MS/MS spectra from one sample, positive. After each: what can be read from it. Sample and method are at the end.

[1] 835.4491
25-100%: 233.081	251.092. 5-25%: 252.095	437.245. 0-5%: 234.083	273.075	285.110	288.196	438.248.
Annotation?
Unknown. Retention 4.9 min.

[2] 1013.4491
25-100%: 238.123 [C16H16NO+]	256.133 [C16H18NO2+]	595.252 [C34H35N4O6+]. 5-25%: 224.107 [C15H14NO+]	239.126	251.092	252.102 [C16H14NO2+]	257.137	437.244	438.247	596.254. 0-5%: 105.033 [C7H5O+]	507.227.
Best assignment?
Ion formula C64H61N4O8+; adduct and structure open. Retention 5.0 min.
Candidates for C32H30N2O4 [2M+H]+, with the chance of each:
- Asperphenamate, O=C(NC(COC(=O)C(Cc1ccccc1)NC(=O)c1ccccc1)Cc1ccccc1)c1ccccc1 0.30
- Aurantiamide benzoate, O=C(NC(Cc1ccccc1)C(=O)NC(COC(=O)c1ccccc1)Cc1ccccc1)c1ccccc1 0.06
- not listed 0.64

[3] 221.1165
25-100%: 188.082 [C12H12O2+•]	203.107 [C13H15O2+ (H2O lost)]	221.117 [C13H17O3+ precursor]. 5-25%: 142.077 [C11H10+•]	145.064 [C10H9O+ (C3H8O2 lost)]	151.075 [C9H11O2+ (C4H6O lost)]	157.100 [C12H13+ (CH2O2 + H2O lost)]	159.081	160.088	173.061	175.113	185.095 [C13H13O+ (2 H2O lost)]	189.087	191.069 [C11H11O3+ (C2H6 lost)]	192.078	206.094. 0-5%: 119.085	129.069	131.085 [C10H11+ (C3H6O3 lost)]	141.070	143.083	146.071	163.075	165.055	165.092	174.067	175.075 [C11H11O2+ (C2H6O lost)]	177.091 [C11H13O2+ (C2H4O lost)]	204.109.
Best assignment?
Ion formula C13H17O3+; adduct and structure open. Retention 5.0 min.

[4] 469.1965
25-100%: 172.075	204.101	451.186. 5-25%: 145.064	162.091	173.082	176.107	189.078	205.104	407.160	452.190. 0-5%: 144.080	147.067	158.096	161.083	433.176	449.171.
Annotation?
Not annotated. Retention 5.1 min.

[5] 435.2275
25-100%: 283.144 [C17H19N2O2+]	389.222 [C25H29N2O2+ (CH2O2 lost)]	390.225	417.218 [C26H29N2O3+ (H2O lost)]	418.221. 5-25%: 125.095 [C8H13O+]	253.096 [C15H13N2O2+]	284.147	435.228 [C26H31N2O4+ precursor]. 0-5%: 175.074	199.122 [C13H15N2+]	251.118	267.113	305.128 [C19H17N2O2+]	335.175	359.176 [C23H23N2O2+ (C3H8O2 lost)]	391.227	419.225.
Annotation?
C26H31N2O4+; most likely C26H30N2O4 as [M+H]+. No structure assigned. Retention 5.1 min.

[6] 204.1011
25-100%: 115.054 [C9H7+ (C3H7NO2 lost)]	116.060	117.069 [C9H9+ (C3H5NO2 lost)]	118.065 [C8H8N+ (C4H6O2 lost)]	128.061 [C10H8+•]	130.065 [C9H8N+ (C3H6O2 lost)]	143.073 [C10H9N+•]	144.058	144.080 [C10H10N+ (C2H4O2 lost)]	145.065 [C10H9O+ (C2H5NO lost)]	146.060 [C9H8NO+ (C3H6O lost)]	147.067 [C9H9NO+•]	155.060	159.071	160.076 [C10H10NO+ (C2H4O lost)]	172.074	173.082 [C11H11NO+•]	174.066 [C11H10O2+•]	189.089. 5-25%: 91.055 [C7H7+]	105.068	119.069	127.054 [C10H7+ (C2H7NO2 lost)]	129.071	130.041 [C9H6O+•]	132.056 [C9H8O+•]	132.081 [C9H10N+ (C3H4O2 lost)]	133.053 [C8H7NO+•]	133.087	134.060 [C8H8NO+ (C4H6O lost)]	151.036	158.061	161.088	176.071	177.055	190.081.
Best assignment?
Ion formula C12H14NO2+; adduct and structure open. Retention 5.1 min.

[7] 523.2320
25-100%: 107.085 [C8H11+]	135.080 [C9H11O+]	177.090 [C11H13O2+]	203.070 [C12H11O3+]	245.117 [C15H17O3+]	283.133 [C18H19O3+]	287.127 [C17H19O4+]	355.118 [C20H19O6+]. 5-25%: 83.049 [C5H7O+]	111.044 [C6H7O2+]	149.095 [C10H13O+]	165.054 [C9H9O3+]	175.075 [C11H11O2+]	179.033 [C9H7O4+]	204.073	207.065 [C11H11O4+]	217.122 [C14H17O2+]	221.044 [C11H9O5+]	221.081 [C12H13O4+]	233.044 [C12H9O5+]	239.054 [C11H11O6+]	251.054 [C12H11O6+]	259.133 [C16H19O3+]	269.118 [C17H17O3+]	271.132 [C17H19O3+]	285.147 [C18H21O3+]	287.163 [C18H23O3+]	288.132	311.128 [C19H19O4+]	327.123 [C19H19O5+]	327.158 [C20H23O4+]	329.139 [C19H21O5+]	337.107 [C20H17O5+]	337.144 [C21H21O4+]	356.121	463.211 [C28H31O6+ (C2H4O2 lost)].
What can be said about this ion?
C30H35O8+; most likely C30H34O8 as [M+H]+. No structure assigned. Retention 5.1 min.
Candidates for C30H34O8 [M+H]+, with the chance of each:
- Pafuranone A, CCC=CC=CC1(C)OC(CC(C)c2c(C)oc(=O)c3c2OC(C)(C=CC=CCC)C3=O)=C(C(=O)O)C1=O 0.50
- not listed 0.50

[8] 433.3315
25-100%: 255.211 [C19H27+]	273.222 [C19H29O+]. 5-25%: 113.058	121.099	145.100	147.116 [C11H15+]	159.116 [C12H15+]	161.133 [C12H17+]	173.132 [C13H17+]	233.081	256.215	274.226	389.227	415.322	416.326	417.222	433.333 [C27H45O4+ precursor]. 0-5%: 123.117	135.117	149.097	203.179	213.164	217.126	251.095	257.220	287.129.
Best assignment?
C27H45O4+; most likely C27H44O4 as [M+H]+. No structure assigned. Retention 5.5 min.

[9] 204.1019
25-100%: 115.054 [C9H7+ (C3H7NO2 lost)]	118.065 [C8H8N+ (C4H6O2 lost)]	130.064 [C9H8N+ (C3H6O2 lost)]	143.072 [C10H9N+•]	144.058	144.080 [C10H10N+ (C2H4O2 lost)]	145.065 [C10H9O+ (C2H5NO lost)]	146.061	147.068 [C9H9NO+•]	160.075 [C10H10NO+ (C2H4O lost)]	172.076 [C11H10NO+ (CH4O lost)]	173.083 [C11H11NO+•]. 5-25%: 80.013 [C4H2NO+]	91.055 [C7H7+]	103.053 [C8H7+]	104.050 [C7H6N+]	106.064 [C7H8N+ (C5H6O2 lost)]	116.061	117.069 [C9H9+ (C3H5NO2 lost)]	119.071	128.063 [C10H8+•]	129.068	130.041 [C9H6O+•]	131.073 [C9H9N+•]	132.057 [C9H8O+•]	132.081 [C9H10N+ (C3H4O2 lost)]	155.060	159.069	161.082	162.092 [C10H12NO+ (C2H2O lost)]	174.055 [C10H8NO2+ (C2H6 lost)]	174.087	176.070 [C10H10NO2+ (C2H4 lost)]	176.107 [C11H14NO+ (CO lost)]	188.073	189.077 [C11H11NO2+•].
Annotation?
Ion formula C12H14NO2+; adduct and structure open. Retention 5.5 min.

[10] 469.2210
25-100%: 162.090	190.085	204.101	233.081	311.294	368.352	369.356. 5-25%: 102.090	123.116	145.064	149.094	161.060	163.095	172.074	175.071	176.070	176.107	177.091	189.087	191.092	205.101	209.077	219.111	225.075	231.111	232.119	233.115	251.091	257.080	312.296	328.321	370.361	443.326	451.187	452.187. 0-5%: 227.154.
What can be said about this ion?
No confident match or formula. Retention 5.6 min.

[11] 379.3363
25-100%: 69.070 [C5H9+]	83.086 [C6H11+]	105.069 [C8H9+]	107.086 [C8H11+]	119.085 [C9H11+]	121.100 [C9H13+]	131.085 [C10H11+]	133.099	145.100	147.116 [C11H15+]	149.132 [C11H17+]	157.099	159.117 [C12H15+]	171.118	173.133	199.149	253.193 [C19H25+]	377.251	379.336 [C28H43+ precursor]. 5-25%: 81.070 [C6H9+]	91.054 [C7H7+]	93.069 [C7H9+]	95.084	109.101 [C8H13+]	117.068	135.116 [C10H15+]	144.091	161.130	163.149	185.131 [C14H17+]	187.149	189.128	211.149	227.182	264.121	309.260.
Annotation?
Ion formula C28H43+; adduct and structure open. Retention 5.6 min.

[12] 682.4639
25-100%: 210.149 [C12H20NO2+]	228.159 [C12H22NO3+]	328.212 [C17H30NO5+]. 5-25%: 100.112 [C6H14N+]	200.164 [C11H22NO2+]	204.103	211.152	229.162	329.215	428.266	455.313 [C24H43N2O6+]	555.364	556.366	682.466 [C36H64N3O9+ precursor]. 0-5%: 182.153 [C11H20NO+]	201.167	456.319.
Annotation?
Enniatin A, C36H63N3O9, [M+H]+, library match (level 2). SMILES CCC(C)C1C(=O)OC(C(C)C)C(=O)N(C)C(C(C)CC)C(=O)OC(C(C)C)C(=O)N(C)C(C(C)CC)C(=O)OC(C(C)C)C(=O)N1C No standard was run, so an isomer is possible. Retention 6.0 min.

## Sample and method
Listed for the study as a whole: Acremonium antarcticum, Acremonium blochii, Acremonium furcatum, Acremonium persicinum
Mass spectrometer: impact HD
Preparation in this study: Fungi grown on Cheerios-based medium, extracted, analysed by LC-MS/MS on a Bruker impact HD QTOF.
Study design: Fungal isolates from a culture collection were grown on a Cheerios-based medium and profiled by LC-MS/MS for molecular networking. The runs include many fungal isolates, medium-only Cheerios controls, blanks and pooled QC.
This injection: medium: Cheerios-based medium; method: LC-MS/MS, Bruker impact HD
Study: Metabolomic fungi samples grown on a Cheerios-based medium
